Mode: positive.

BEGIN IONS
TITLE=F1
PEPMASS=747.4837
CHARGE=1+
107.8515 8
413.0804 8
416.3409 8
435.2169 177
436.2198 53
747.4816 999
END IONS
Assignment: Not annotated. Retention 9.2 min.

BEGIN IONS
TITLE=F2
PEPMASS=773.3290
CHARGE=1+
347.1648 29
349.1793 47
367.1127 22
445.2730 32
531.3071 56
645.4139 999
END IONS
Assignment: No annotation. Retention 9.1 min.

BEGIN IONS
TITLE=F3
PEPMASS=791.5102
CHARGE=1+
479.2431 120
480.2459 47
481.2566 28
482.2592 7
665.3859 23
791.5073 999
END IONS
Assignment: No confident match or formula. Retention 9.2 min.

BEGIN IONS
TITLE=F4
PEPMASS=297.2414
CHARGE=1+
67.0537 67 C5H7+
69.0694 49 C5H9+
71.0849 56 C5H11+
81.0692 218 C6H9+
83.0849 57 C6H11+
93.0691 74 C7H9+
95.0848 285 C7H11+
97.1004 87 C7H13+
99.0797 86 C6H11O+
107.0846 78 C8H11+
109.1004 228 C8H13+
121.1003 220 C9H13+
123.1160 170 C9H15+
125.0952 85 C8H13O+
131.0845 49 C10H11+
133.1005 69 C10H13+
135.1160 185 C10H15+
137.1316 94 C10H17+
139.1109 224 C9H15O+
147.1159 132 C11H15+
149.1315 84 C11H17+
151.1107 46 C10H15O+
151.1473 47 C11H19+
153.1265 77 C10H17O+
161.1312 67 C12H17+
163.1470 48 C12H19+
165.1265 61 C11H17O+
173.1315 72
187.1319 73 C10H19O3+
187.1471 48
203.1267 70
233.2251 65 C17H29+
237.1834 154 C15H25O2+
243.2096 143 C18H27+
261.2198 497 C18H29O+
279.2303 999 C18H31O2+
END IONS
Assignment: Composition C18H33O3+; not identified further. Retention 8.7 min.

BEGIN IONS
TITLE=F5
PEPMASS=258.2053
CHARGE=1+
95.0847 21
163.1470 161 C12H19+
173.1313 64 C13H17+
180.1734 112 C12H22N+
181.1575 115 C12H21O+
191.1419 24
198.1838 72 C12H24NO+
208.1680 49 C13H22NO+
209.1522 24
226.1786 999 C13H24NO2+
227.1626 37
END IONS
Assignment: Ion C14H28NO3+, likely [M+H]+ of C14H27NO3; structure open. Likely class: Fatty Acyls. Retention 8.0 min.
Possible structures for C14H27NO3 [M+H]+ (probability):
- 9% COC(=O)CCCCCCCCCCCC(N)=O (in silico)
- 3% 14-amino-14-oxotetradecanoic acid, NC(=O)CCCCCCCCCCCCC(=O)O (in silico)
- 88% other

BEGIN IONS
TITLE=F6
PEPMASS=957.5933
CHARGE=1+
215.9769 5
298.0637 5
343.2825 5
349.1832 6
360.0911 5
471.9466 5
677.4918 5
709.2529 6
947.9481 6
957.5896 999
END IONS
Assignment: Unassigned. Retention 9.4 min.

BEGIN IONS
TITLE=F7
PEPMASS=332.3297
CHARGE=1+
91.0534 59 C7H7+
240.2670 123 C16H34N+
241.2706 17
332.3289 999 precursor
END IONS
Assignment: Benzyl-dimethyl-tetradecylammonium, CCCCCCCCCCCCCC[N+](C)(C)Cc1ccccc1 or a close isomer (C23H42N, [M]+). Likely class: Benzene and substituted derivatives. Retention 9.2 min.
Possible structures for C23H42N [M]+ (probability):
- 97% Benzyl-dimethyl-tetradecylammonium, CCCCCCCCCCCCCC[N+](C)(C)Cc1ccccc1
- 3% other

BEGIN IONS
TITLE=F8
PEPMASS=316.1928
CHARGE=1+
57.0694 39
102.0906 32
135.1161 23
157.1037 43 C9H17S+
169.1036 535 C10H17S+
181.1211 22
186.1301 247 C10H20NS+
187.1140 20
215.1088 999 C11H19O2S+
216.1120 40
232.1353 378 C11H22NO2S+
270.1873 75 C15H28NOS+
END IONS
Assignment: Ion C16H30NO3S+, likely [M+H]+ of C16H29NO3S; structure open. Retention 8.8 min.

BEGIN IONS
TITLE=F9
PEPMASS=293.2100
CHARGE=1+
69.0693 51 C5H9+
81.0693 62 C6H9+
93.0692 73 C7H9+
95.0484 246 C6H7O+
95.0848 61 C7H11+
97.0641 52 C6H9O+
105.0692 43 C8H9+
107.0849 65 C8H11+
109.0641 47 C7H9O+
119.0848 70 C9H11+
121.1005 121 C9H13+
123.0797 355 C8H11O+
131.0847 50 C10H11+
133.1004 107 C10H13+
135.0797 123 C9H11O+
137.0953 62 C9H13O+
139.1110 79 C9H15O+
145.1004 56 C11H13+
147.1160 72 C11H15+
149.0954 80 C10H13O+
151.1109 148 C10H15O+
159.1160 78 C12H15+
163.1108 73 C11H15O+
173.1316 66 C13H17+
177.1265 123 C12H17O+
201.1265 51
205.1577 113 C14H21O+
219.1368 71 C14H19O2+
223.1318 53 C13H19O3+
237.1474 470 C14H21O3+
238.1509 51
247.2045 80 C17H27O+
257.1888 58 C18H25O+
275.1992 664 C18H27O2+
276.2026 93
293.2097 999 precursor
END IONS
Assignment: Ion C18H29O3+, likely [M+H]+ of C18H28O3; structure open. Retention 8.0 min.
Possible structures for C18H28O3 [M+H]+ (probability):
- 34% 8-[3-oxo-2-[(E)-pent-2-enyl]cyclopenten-1-yl]octanoic acid, CCC=CCC1=C(CCCCCCCC(=O)O)CCC1=O
- 66% other

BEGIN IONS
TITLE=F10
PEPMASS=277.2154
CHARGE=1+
81.0691 37 C6H9+
93.0691 46 C7H9+
95.0486 15 C6H7O+
95.0847 39 C7H11+
107.0846 57 C8H11+
109.1004 40 C8H13+
119.0846 22 C9H11+
121.1003 100 C9H13+
123.1159 24 C9H15+
133.1003 33 C10H13+
135.1159 155 C10H15+
137.0951 15 C9H13O+
145.1001 16 C11H13+
147.1159 35 C11H15+
149.0950 15 C10H13O+
149.1315 110 C11H17+
151.1106 26 C10H15O+
159.1158 16 C12H15+
161.1312 25 C12H17+
163.1111 16 C11H15O+
163.1469 32 C12H19+
165.1265 35 C11H17O+
173.1316 14 C13H17+
175.1469 18 C13H19+
185.1315 15
189.1626 16 C14H21+
195.1368 17 C12H19O2+
207.1366 17 C13H19O2+
207.1731 26 C14H23O+
221.1520 39 C14H21O2+
231.1728 16 C16H23O+
231.2084 19 C17H27+
235.1675 22 C15H23O2+
241.1937 27 C18H25+
259.2041 80 C18H27O+
277.2145 999 precursor
END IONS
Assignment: Composition C18H29O2+; not identified further. Retention 8.6 min.

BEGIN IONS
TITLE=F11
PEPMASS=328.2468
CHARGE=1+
95.0848 31
98.0956 27
99.0797 30
123.0796 40 C8H11O+
135.1160 55 C10H15+
140.1062 305 C8H14NO+
141.0901 72
153.1266 26
158.1166 999 C8H16NO2+
159.1200 68
176.1271 827 C8H18NO3+
177.1306 55
310.2360 141 C18H32NO3+
311.2411 23
328.2464 253 precursor
END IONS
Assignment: Level 2: C18H33NO4 | [M+H]+ | CC(C)CC1NC(=O)CCCCCCCC(C)OC(=O)CC1O. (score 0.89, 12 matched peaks). Retention 7.8 min.

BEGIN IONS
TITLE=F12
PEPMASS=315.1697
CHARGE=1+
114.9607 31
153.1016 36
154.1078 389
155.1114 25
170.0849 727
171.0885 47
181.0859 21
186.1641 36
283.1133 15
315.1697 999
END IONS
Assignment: No confident match or formula. Retention 9.3 min.

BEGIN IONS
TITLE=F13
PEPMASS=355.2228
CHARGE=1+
57.0693 215 C4H9+
69.0693 40
71.0848 375 C5H11+
73.0641 60 C4H9O+
83.0848 37
85.1004 350 C6H13+
89.0589 694 C4H9O2+
97.1004 63 C7H13+
98.9833 844 H4O4P+
99.1160 28
107.0693 33
111.1158 33
113.1316 21
116.9937 66
124.9989 249 C2H6O4P+
130.0855 22
140.0095 26
143.0094 35
169.0249 104 C4H10O5P+
187.0354 999 C4H12O6P+
188.0387 27
324.3234 26
355.2264 74
END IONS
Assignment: Ion C16H36O6P+, likely [M+H]+ of C16H35O6P; structure open. Likely class: Organic phosphoric acids and derivatives. Retention 9.4 min.
Possible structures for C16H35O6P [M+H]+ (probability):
- 46% 2-(2-dodecoxyethoxy)ethyl dihydrogen phosphate, CCCCCCCCCCCCOCCOCCOP(=O)(O)O
- 54% other

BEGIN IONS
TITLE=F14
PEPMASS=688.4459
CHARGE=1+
89.0589 87 C4H9O2+
117.0540 73 C5H9O3+
133.0851 107 C6H13O3+
211.1685 32
215.1268 49 C11H19O4+
229.1422 999 C12H21O4+
229.1787 53 C13H25O3+
241.1421 20
259.1517 35
312.7338 21
626.4198 27
END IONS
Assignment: Ion C32H66NO14+, likely [M+NH4]+ of C32H62O14; structure open. Retention 7.3 min.

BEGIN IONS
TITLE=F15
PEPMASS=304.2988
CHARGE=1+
58.0647 5 C3H8N+
91.0537 75 C7H7+
212.2365 130 C14H30N+
213.2398 19
304.2987 999 precursor
END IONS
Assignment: Benzododecinium, CCCCCCCCCCCC[N+](C)(C)Cc1ccccc1 or a close isomer (C21H38N, [M]+). Likely class: Benzene and substituted derivatives. Retention 8.7 min.
Possible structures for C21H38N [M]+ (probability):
- 96% Benzododecinium, CCCCCCCCCCCC[N+](C)(C)Cc1ccccc1
- 4% other

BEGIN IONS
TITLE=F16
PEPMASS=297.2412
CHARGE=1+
71.0848 77 C5H11+
81.0692 208 C6H9+
95.0847 268 C7H11+
99.0796 148 C6H11O+
107.0847 109 C8H11+
109.1003 197 C8H13+
119.0846 273 C9H11+
121.1003 265 C9H13+
123.1159 176 C9H15+
133.1002 194 C10H13+
135.1158 108 C10H15+
137.1315 87 C10H17+
139.1109 298 C9H15O+
145.1003 79 C11H13+
147.1158 264 C11H15+
149.1316 75 C11H17+
157.1000 85 C12H13+
159.1158 151 C12H15+
165.1263 82 C11H17O+
171.1157 69
173.1314 142
187.1316 76 C10H19O3+
197.1312 83
203.1262 79
209.1311 142
211.1468 72
237.1288 75
237.1623 270
243.2094 139 C18H27+
251.1779 587
253.1938 241
255.1366 104
261.2197 491 C18H29O+
269.1891 103
279.1723 298
279.2301 999 C18H31O2+
END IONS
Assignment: Composition C18H33O3+; not identified further. Retention 8.0 min.

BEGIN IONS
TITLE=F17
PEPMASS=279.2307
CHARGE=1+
67.0536 31 C5H7+
69.0693 16 C5H9+
71.0849 79 C5H11+
81.0692 125 C6H9+
83.0848 18 C6H11+
93.0691 21 C7H9+
95.0847 139 C7H11+
97.1004 17 C7H13+
99.0796 144 C6H11O+
107.0847 28 C8H11+
109.1004 100 C8H13+
119.0846 17 C9H11+
121.1003 52 C9H13+
123.1160 98 C9H15+
133.1003 21 C10H13+
135.1159 38 C10H15+
137.1316 49 C10H17+
139.1108 31 C9H15O+
145.1003 17 C11H13+
147.1159 152 C11H15+
149.1315 33 C11H17+
151.1472 18 C11H19+
159.1158 19
161.1316 26 C12H17+
163.1472 32 C12H19+
165.1264 58 C11H17O+
173.1315 24
181.1576 18 C12H21O+
195.1367 18 C12H19O2+
209.1523 31 C13H21O2+
223.1679 19 C14H23O2+
233.2248 17 C17H29+
243.2093 54 C18H27+
261.2198 130 C18H29O+
262.2231 18
279.2302 999 precursor
END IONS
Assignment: Composition C18H31O2+; not identified further. Possibly an in-source product of F16. Retention 8.0 min.

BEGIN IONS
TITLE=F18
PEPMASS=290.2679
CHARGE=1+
74.0595 11 C3H8NO+
118.0856 9 C5H12NO2+
122.0805 43 C4H12NO3+
242.2467 127 C15H32NO+
243.2502 20
272.2573 12 C16H34NO2+
290.2675 999 precursor
END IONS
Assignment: Ion C16H36NO3+, likely [M+H]+ of C16H35NO3; structure open. Likely class: Organonitrogen compounds. Retention 7.4 min.
Possible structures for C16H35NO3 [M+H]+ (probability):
- 46% N,N-bis(2-hydroxyethyl)dodecan-1-amine oxide, CCCCCCCCCCCC[N+]([O-])(CCO)CCO
- 54% other

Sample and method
Source given for the study: environmental samples
MS platform: LTQ Orbitrap Elite
Study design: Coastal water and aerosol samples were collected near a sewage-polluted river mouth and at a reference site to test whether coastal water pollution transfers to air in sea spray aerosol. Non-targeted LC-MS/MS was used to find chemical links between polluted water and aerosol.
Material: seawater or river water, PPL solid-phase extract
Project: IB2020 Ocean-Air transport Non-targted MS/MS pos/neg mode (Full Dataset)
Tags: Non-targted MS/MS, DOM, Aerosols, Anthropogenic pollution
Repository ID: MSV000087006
